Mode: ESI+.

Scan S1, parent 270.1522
strong (>30%): 71.0859 [C5H11+] 95.0856 [C7H11+] 99.0805 [C6H11O+] 227.1466 [C13H23OS+] 270.1525 [C14H24NO2S+ precursor]
medium (5-30%): 57.0704 [C4H9+] 67.0547 [C5H7+] 69.0702 [C5H9+] 81.0701 [C6H9+] 93.0699 [C7H9+] 101.0056 [C4H5OS+] 105.0699 [C8H9+] 109.1013 [C8H13+] 119.0857 [C9H11+] 123.0804 [C8H11O+] 133.1015 [C10H13+] 137.0961 [C9H13O+] 153.0733 [C9H13S+] 156.9895 157.0683 [C8H13OS+] 171.0841 [C9H15OS+] 175.1485 [C13H19+] 193.1592 [C13H21O+] 209.1360 [C13H21S+] 211.0792 [C11H15O2S+]
weak (<5%): 55.0548 83.0857 107.0855 [C8H11+] 111.0264 [C6H7S+] 127.0576 [C7H11S+] 129.0731 138.9790 139.0576 151.1118 167.0889 [C10H15S+] 213.9561
Result: Composition C14H24NO2S+; not identified further. It comes off at 314 s.

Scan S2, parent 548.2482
strong (>30%): 105.0335 [C7H5O+] 149.0598 [C9H9O2+] 163.0754 [C10H11O2+]
medium (5-30%): 184.0733 193.0861 [C11H13O3+] 351.1441 [C18H23O7+]
weak (<5%): 113.0597 141.0547 293.1012
Result: Ion C28H38NO10+, likely [M+NH4]+ of C28H34O10; structure open. Class: Benzene and substituted derivatives. It comes off at 322 s.

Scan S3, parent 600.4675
strong (>30%): 57.0704 [C4H9+] 71.0859 [C5H11+] 89.0598 [C4H9O2+] 133.0860 [C6H13O3+]
medium (5-30%): 73.0652 [C4H9O+] 85.1013 [C6H13+] 87.0442 [C4H7O2+] 99.1169 [C7H15+] 111.1169 [C8H15+] 117.0910 [C6H13O2+] 177.1122 [C8H17O4+]
weak (<5%): 59.0497 69.0703 [C5H9+] 83.0858 [C6H11+] 97.1013 [C7H13+] 107.0703 [C4H11O3+] 113.1325 [C8H17+] 131.0703 [C6H11O3+] 135.1017 [C6H15O3+] 138.0330 160.0457 161.1174 [C8H17O3+] 169.1951 [C12H25+] 175.0967 [C8H15O4+] 182.0589 213.2214 [C14H29O+] 221.1384 [C10H21O5+] 239.1495 [C10H23O6+] 257.2474 [C16H33O2+] 283.1751 [C12H27O7+] 301.2744 [C18H37O3+] 415.2551 [C18H39O10+] 583.4431 [C30H63O10+] 600.4682 [C30H66NO10+ precursor]
Result: Putatively Polidocanol (C30H62O10, [M+NH4]+): CCCCCCCCCCCCOCCOCCOCCOCCOCCOCCOCCOCCOCCO Chain isomers are possible. Class: Organooxygen compounds. It comes off at 336 s.

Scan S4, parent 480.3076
strong (>30%): 339.2896 [C21H39O3+]
medium (5-30%): 57.0340 [C3H5O+] 57.0704 [C4H9+] 67.0546 [C5H7+] 69.0702 [C5H9+] 81.0701 [C6H9+] 83.0857 [C6H11+] 95.0856 [C7H11+] 97.1013 [C7H13+] 109.1013 [C8H13+] 121.1012 [C9H13+] 135.1168 [C10H15+]
weak (<5%): 55.0548 [C4H7+] 71.0858 79.0544 85.1013 93.0699 97.0649 107.0856 111.0805 111.1169 123.1168 125.0962 139.1119 149.1327 163.1479 247.2424 265.2532 308.2945 340.2935
Result: Level 3: LPE 18:1 | C23H46NO7P | [M+H]+. Double-bond position and branching are not determined. It comes off at 316 s.

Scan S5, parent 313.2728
strong (>30%): 57.0704 [C4H9+] 313.2740 [C19H37O3+ precursor]
medium (5-30%): 57.0340 [C3H5O+] 67.0547 [C5H7+] 69.0703 [C5H9+] 71.0859 [C5H11+] 81.0701 [C6H9+] 83.0857 [C6H11+] 85.1014 [C6H13+] 95.0856 [C7H11+] 97.1013 [C7H13+] 109.1013 [C8H13+]
weak (<5%): 55.0549 [C4H7+] 85.0649 89.0597 93.0699 99.1170 103.0754 105.0335 105.0700 107.0856 111.1169 [C8H15+] 117.0908 121.1008 123.1170 [C9H15+] 137.1324 [C10H17+] 217.1222 239.2377 [C16H31O+] 257.2480 [C16H33O2+]
Result: Composition C19H37O3+; not identified further. Class: Glycerolipids. Possibly formed in the source. It comes off at 324 s.

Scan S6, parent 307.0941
strong (>30%): 105.0336 [C7H5O+] 163.0755 [C10H11O2+] 307.0943 [C17H16NaO4+ precursor]
weak (<5%): 57.0704 67.0546 69.0703 71.0860 81.0701 83.0859 91.0542 93.0698 95.0855 107.0855 109.1014 121.1011 123.0805 123.1167 149.0599 165.0912 191.1068 289.1793
Result: Ion C17H16NaO4+, likely [M+Na]+ of C17H16O4; structure open. It comes off at 313 s.
Ranked candidates for C17H16O4 [M+Na]+: CC(COC(=O)c1ccccc1)OC(=O)c1ccccc1, p=0.47; 3-benzoyloxypropyl benzoate, O=C(OCCCOC(=O)c1ccccc1)c1ccccc1, p=0.14; not listed, p=0.39

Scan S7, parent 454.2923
strong (>30%): 313.2739 [C19H37O3+]
medium (5-30%): 57.0704 [C4H9+] 62.0605 [C2H8NO+] 71.0859 [C5H11+] 85.1014 [C6H13+] 89.0598 [C4H9O2+] 95.0856 [C7H11+] 155.0104 [C3H8O5P+] 282.2796 [C18H36NO+]
weak (<5%): 55.0548 57.0340 67.0546 69.0703 73.0288 81.0701 [C6H9+] 83.0858 [C6H11+] 87.0441 93.0699 97.1012 98.9841 102.0678 105.0338 109.1012 111.1172 121.0650 [C8H9O+] 123.1168 133.0859 [C6H13O3+] 177.1122 198.0526 216.0632 239.2374 257.2483 314.2760 393.2409 436.2813
Result: lysophosphatidylethanolamine; LPE 16:0; C21H44NO7P; [M+H]+. Branching and the place of the chain on the backbone are not determined. It comes off at 328 s.

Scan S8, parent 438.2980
strong (>30%): 266.2845 [C18H36N+] 284.2950 [C18H38NO+]
medium (5-30%): 84.0810 [C5H10N+] 155.0105 [C3H8O5P+] 420.2875 [C21H43NO5P+] 438.2978 [C21H45NO6P+ precursor]
weak (<5%): 55.0548 56.0500 57.0705 58.0656 62.0605 67.0547 69.0702 70.0655 71.0859 81.0702 [C6H9+] 83.0856 [C6H11+] 85.1014 [C6H13+] 89.0600 95.0858 [C7H11+] 97.1013 [C7H13+] 98.0965 [C6H12N+] 98.9843 [H4O4P+] 104.1070 105.0336 109.1010 142.0268 [C2H9NO4P+] 163.0753 180.9897 198.0528 [C5H13NO5P+] 267.2879 364.2606 [C18H39NO4P+]
Result: Lipid LPE O-16:1 (C21H44NO6P, [M+H]+), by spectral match. Double-bond position and branching are not determined. (ether lysophosphatidylethanolamine). It comes off at 325 s.

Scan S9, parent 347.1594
strong (>30%): 235.0345 [C6H13NaO6P+] 291.0970 [C10H21NaO6P+] 347.1594 [C14H29NaO6P+ precursor]
medium (5-30%): 155.0680 [C6H12NaO3+]
weak (<5%): 55.0548 69.0703 95.0493 95.0856 97.1012 105.0337 107.0857 109.1011 119.0858 121.1012 135.1166 147.1166 155.1078 160.9611 [C2H3NaO5P+] 161.1316 178.9718 207.1029 217.0230 264.0611 329.2489
Result: Ion C14H29NaO6P+, likely [M+Na]+ of C14H29O6P; structure open. It comes off at 314 s.
Ranked candidates for C14H29O6P [M+Na]+: CCCCOC(=O)COP(=O)(OCCCC)OCCCC (in silico), p=0.17; not listed, p=0.83

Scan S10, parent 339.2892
strong (>30%): 69.0703 [C5H9+] 83.0857 [C6H11+] 95.0856 [C7H11+] 339.2896 [C21H39O3+ precursor]
medium (5-30%): 55.0548 [C4H7+] 57.0340 [C3H5O+] 57.0704 [C4H9+] 67.0546 [C5H7+] 71.0859 [C5H11+] 79.0545 [C6H7+] 81.0701 [C6H9+] 85.1013 [C6H13+] 93.0700 [C7H9+] 97.0648 [C6H9O+] 97.1012 [C7H13+] 107.0856 [C8H11+] 109.1013 [C8H13+] 111.1168 [C8H15+] 121.1012 [C9H13+] 123.1168 [C9H15+] 135.1168 [C10H15+] 149.1326 [C11H17+]
weak (<5%): 71.0495 [C4H7O+] 85.0649 [C5H9O+] 99.0804 111.0805 [C7H11O+] 125.0963 [C8H13O+] 125.1324 137.1325 139.1117 [C9H15O+] 151.1483 [C11H19+] 153.1271 [C10H17O+] 163.1481 [C12H19+] 177.1641 [C13H21+] 247.2420 [C18H31+] 265.2529 [C18H33O+]
Result: Composition C21H39O3+; not identified further. Class: Glycerolipids. Possibly an in-source product of S4. It comes off at 318 s.

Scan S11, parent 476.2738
strong (>30%): 313.2738 [C19H37O3+] 433.2329 [C19H39NaO7P+]
medium (5-30%): 120.9678 [C2H2O4P+] 195.0030 [C3H9NaO6P+] 415.2219 [C19H37NaO6P+] 476.2747 [C21H44NNaO7P+ precursor]
weak (<5%): 57.0714 71.0871 81.0709 83.0869 85.1024 95.0870 109.1028 145.9978 [C2H6NNaO3P+] 164.0087 [C2H8NNaO4P+] 176.9927 [C3H7NaO5P+] 335.2580 353.2665 [C19H38NaO4+] 434.2338
Result: [M+Na]+ of LPE 16:0, C21H44NO7P; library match, given at the level the spectrum supports. Branching and the place of the chain on the backbone are not determined. (lysophosphatidylethanolamine). It comes off at 316 s.

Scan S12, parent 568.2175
strong (>30%): 149.0597 [C9H9O2+]
medium (5-30%): 105.0335 [C7H5O+] 193.0859 [C11H13O3+]
Result: Ion C30H34NO10+, likely [M+NH4]+ of C30H30O10; structure open. It comes off at 321 s.
Ranked candidates for C30H30O10 [M+NH4]+: O=C(OCCOCCOC(=O)c1ccccc1C(=O)OCCOCCOC(=O)c1ccccc1)c1ccccc1 (in silico), p=0.19; not listed, p=0.81

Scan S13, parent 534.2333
strong (>30%): 149.0599 [C9H9O2+]
medium (5-30%): 105.0336 [C7H5O+] 193.0860 [C11H13O3+]
weak (<5%): 113.0597 [C6H9O2+] 150.0634 307.1177 351.1442
Result: Ion C27H36NO10+, likely [M+NH4]+ of C27H32O10; structure open. Class: Benzene and substituted derivatives. It comes off at 311 s.
Ranked candidates for C27H32O10 [M+NH4]+: O=C(CCCC(=O)OCCOCCOC(=O)c1ccccc1)OCCOCCOC(=O)c1ccccc1 (in silico), p=0.20; not listed, p=0.80

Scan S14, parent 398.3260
strong (>30%): 85.0286 [C4H5O2+] 398.3268 [C23H44NO4+ precursor]
medium (5-30%): 60.0813 [C3H10N+]
weak (<5%): 55.0549 57.0341 57.0704 67.0547 69.0704 81.0700 83.0858 95.0858 97.1015 105.0337 107.0855 109.1013 121.1013 125.0961 135.1174 144.1020 219.2110 237.2210 339.2549
Result: [M+H]+ of CAR 16:1, C23H43NO4 (rule-based lipid annotation). It comes off at 317 s.

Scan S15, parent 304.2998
strong (>30%): 91.0543 [C7H7+] 304.3001 [C21H38N+ precursor]
medium (5-30%): 58.0657 [C3H8N+] 212.2374 [C14H30N+]
weak (<5%): 69.0704 95.0848 105.0334 109.1009 119.0858 190.9892 262.8970
Result: [M]+ of C21H38N: Benzododecinium, CCCCCCCCCCCC[N+](C)(C)Cc1ccccc1, or an isomer much like it. Class: Benzene and substituted derivatives. It comes off at 315 s.
Ranked candidates for C21H38N [M]+: Benzododecinium, CCCCCCCCCCCC[N+](C)(C)Cc1ccccc1, p=0.97; not listed, p=0.03

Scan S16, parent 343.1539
strong (>30%): 105.0337 [C7H5O+] 163.0755 [C10H11O2+]
medium (5-30%): 57.0704 [C4H9+] 79.0545 [C6H7+] 107.0490 [C7H7O+] 125.0598 [C7H9O2+] 143.0341 [C6H7O4+] 143.0704 [C7H11O3+] 153.0547 [C8H9O3+] 171.0654 [C8H11O4+] 213.0760 [C10H13O5+]
weak (<5%): 69.0703 [C5H9+] 81.0701 [C6H9+] 83.0495 [C5H7O+] 95.0851 109.1012 121.8724 171.0297 [C7H7O5+] 172.9299 177.7969 217.2115 241.8560 245.1377 259.9665
Result: Composition C20H23O5+; not identified further. Class: Benzene and substituted derivatives. It comes off at 318 s.

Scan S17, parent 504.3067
strong (>30%): 81.0702 [C6H9+] 95.0856 [C7H11+] 363.2896 [C23H39O3+] 417.1411 435.1499 440.1562
medium (5-30%): 55.0549 [C4H7+] 62.0605 [C2H8NO+] 67.0546 [C5H7+] 69.0703 [C5H9+] 71.0861 [C5H11+] 79.0545 [C6H7+] 83.0859 [C6H11+] 91.0545 [C7H7+] 93.0697 [C7H9+] 105.0336 [C7H5O+] 105.0700 [C8H9+] 107.0856 [C8H11+] 109.1017 [C8H13+] 119.0858 [C9H11+] 121.1013 [C9H13+] 133.1009 [C10H13+] 145.1012 [C11H13+] 163.0762 [C10H11O2+] 176.1568 223.2553 332.2967 397.1133 442.7220 458.1627
Result: Level 3: LPE 20:3 | C25H46NO7P | [M+H]+. It comes off at 316 s.

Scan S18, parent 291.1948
strong (>30%): 165.0912 [C10H13O2+] 291.1950 [C18H27O3+ precursor]
medium (5-30%): 55.0548 [C4H7+] 67.0546 [C5H7+] 71.0859 [C5H11+] 79.0545 [C6H7+] 81.0701 [C6H9+] 93.0700 [C7H9+] 95.0855 [C7H11+] 97.1012 [C7H13+] 99.0806 [C6H11O+] 107.0856 [C8H11+] 109.1013 [C8H13+] 125.0962 [C8H13O+] 135.0804 [C9H11O+] 151.1119 [C10H15O+] 153.0912 [C9H13O2+] 171.1020 [C9H15O3+] 175.1117 [C12H15O+] 177.1273 [C12H17O+] 179.1066 [C11H15O2+] 193.1223 [C12H17O2+] 245.1902 [C17H25O+] 263.2008 [C17H27O2+] 273.1847 [C18H25O2+]
weak (<5%): 83.0858 [C6H11+] 91.0542 95.0491 111.0806 117.0700 [C9H9+] 119.0856 131.0857 [C10H11+] 133.1013 145.1013 165.1272 205.1585
Result: Composition C18H27O3+; not identified further. It comes off at 312 s.

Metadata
Sample origin: Homo sapiens
MS platform: Q Exactive
Treatment: bacteriophage therapy with antibiotics
Clinical group: Staphylococcus aureus device infection
Time: day 6
Extract: methanol-water (4:1)
Material: saliva swab
Method: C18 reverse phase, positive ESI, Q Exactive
Title: Bacteriophage
Keywords: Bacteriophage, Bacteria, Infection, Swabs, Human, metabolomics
